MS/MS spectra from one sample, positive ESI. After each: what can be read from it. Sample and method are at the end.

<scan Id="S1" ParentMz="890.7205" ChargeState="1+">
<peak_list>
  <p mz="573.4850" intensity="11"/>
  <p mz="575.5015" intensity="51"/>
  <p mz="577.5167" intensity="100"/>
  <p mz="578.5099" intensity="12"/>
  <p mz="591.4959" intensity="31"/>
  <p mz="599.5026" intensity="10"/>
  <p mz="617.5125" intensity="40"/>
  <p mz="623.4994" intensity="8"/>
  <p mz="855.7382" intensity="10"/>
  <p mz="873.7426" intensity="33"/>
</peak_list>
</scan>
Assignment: Tentative composition C57H96NO6+. It comes off at 587 s.

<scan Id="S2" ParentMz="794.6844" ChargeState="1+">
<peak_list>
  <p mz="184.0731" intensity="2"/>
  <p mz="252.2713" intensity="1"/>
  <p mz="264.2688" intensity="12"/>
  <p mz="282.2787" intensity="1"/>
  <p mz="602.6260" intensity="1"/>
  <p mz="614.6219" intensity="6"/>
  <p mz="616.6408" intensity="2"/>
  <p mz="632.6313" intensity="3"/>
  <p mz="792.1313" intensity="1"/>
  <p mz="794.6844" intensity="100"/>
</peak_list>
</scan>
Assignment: Likely formula C48H93NO8 ([M+H-H2O]+, ion C48H92NO7+). It comes off at 507 s.

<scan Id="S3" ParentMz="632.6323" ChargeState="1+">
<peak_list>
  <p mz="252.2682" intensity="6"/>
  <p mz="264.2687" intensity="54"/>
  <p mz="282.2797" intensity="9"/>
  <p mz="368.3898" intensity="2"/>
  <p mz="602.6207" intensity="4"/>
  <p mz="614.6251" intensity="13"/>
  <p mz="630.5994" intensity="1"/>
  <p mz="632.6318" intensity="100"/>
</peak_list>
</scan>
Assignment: Fragments are those of a ceramide. Mass fits Cer 18:1;O2/24:0, C42H83NO3, as [M+H-H2O]+. It comes off at 537 s.

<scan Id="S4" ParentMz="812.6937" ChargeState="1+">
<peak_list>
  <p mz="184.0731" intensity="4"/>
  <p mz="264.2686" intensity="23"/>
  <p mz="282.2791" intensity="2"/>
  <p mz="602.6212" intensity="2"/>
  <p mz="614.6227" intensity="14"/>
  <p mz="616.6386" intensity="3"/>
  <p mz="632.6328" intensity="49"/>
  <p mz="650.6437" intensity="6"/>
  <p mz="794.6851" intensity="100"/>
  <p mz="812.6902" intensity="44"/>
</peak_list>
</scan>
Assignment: Composition C48H94NO8+; not identified further. Class: Sphingolipids. It comes off at 508 s.

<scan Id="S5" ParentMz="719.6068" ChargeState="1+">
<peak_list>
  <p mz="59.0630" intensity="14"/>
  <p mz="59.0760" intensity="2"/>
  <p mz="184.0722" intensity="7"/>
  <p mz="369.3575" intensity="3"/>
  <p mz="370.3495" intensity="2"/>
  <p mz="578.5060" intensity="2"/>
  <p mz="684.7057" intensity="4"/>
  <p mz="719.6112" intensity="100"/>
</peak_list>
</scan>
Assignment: [M+H]+ of SM 35:0;O2, C40H83N2O6P (rule-based lipid annotation). It comes off at 589 s.

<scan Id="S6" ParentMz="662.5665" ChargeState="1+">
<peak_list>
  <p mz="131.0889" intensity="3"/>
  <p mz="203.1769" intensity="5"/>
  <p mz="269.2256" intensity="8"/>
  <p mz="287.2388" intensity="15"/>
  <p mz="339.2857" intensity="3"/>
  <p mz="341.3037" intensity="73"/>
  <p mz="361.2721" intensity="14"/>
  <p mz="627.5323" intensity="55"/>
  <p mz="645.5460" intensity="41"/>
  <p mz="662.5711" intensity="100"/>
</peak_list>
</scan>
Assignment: Level 3: DG 18:0_20:4 | C41H72O5 | [M+NH4]+. It comes off at 492 s.

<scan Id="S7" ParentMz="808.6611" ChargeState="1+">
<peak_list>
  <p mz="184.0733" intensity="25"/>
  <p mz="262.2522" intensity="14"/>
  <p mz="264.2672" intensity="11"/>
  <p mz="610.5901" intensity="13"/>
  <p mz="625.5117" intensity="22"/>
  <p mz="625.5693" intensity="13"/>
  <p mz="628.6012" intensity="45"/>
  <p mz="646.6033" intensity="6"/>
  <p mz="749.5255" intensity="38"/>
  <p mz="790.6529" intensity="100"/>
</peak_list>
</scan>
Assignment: Fragment formulas: 790.6529 C48H88NO7+, 262.2522 C18H32N+. Likely formula C48H89NO8 ([M+H]+, ion C48H90NO8+). Class: Sphingolipids. It comes off at 456 s.

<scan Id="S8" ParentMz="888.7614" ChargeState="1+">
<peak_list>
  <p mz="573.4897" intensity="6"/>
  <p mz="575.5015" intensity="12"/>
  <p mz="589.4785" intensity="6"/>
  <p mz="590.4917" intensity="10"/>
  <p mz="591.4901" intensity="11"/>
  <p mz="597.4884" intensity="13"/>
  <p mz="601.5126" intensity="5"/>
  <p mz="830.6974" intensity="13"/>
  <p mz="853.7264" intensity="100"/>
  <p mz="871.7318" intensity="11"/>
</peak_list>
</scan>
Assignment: Assigned ions: 853.7264 C55H97O6+, 575.5015 C37H67O4+. Likely formula C55H98O7 ([M+NH4]+, ion C55H102NO7+). It comes off at 549 s.

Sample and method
Sample origin: Homo sapiens
Material: fasted plasma
Method: positive mode QTOF
Clinical group: bipolar disorder (type I)
Study: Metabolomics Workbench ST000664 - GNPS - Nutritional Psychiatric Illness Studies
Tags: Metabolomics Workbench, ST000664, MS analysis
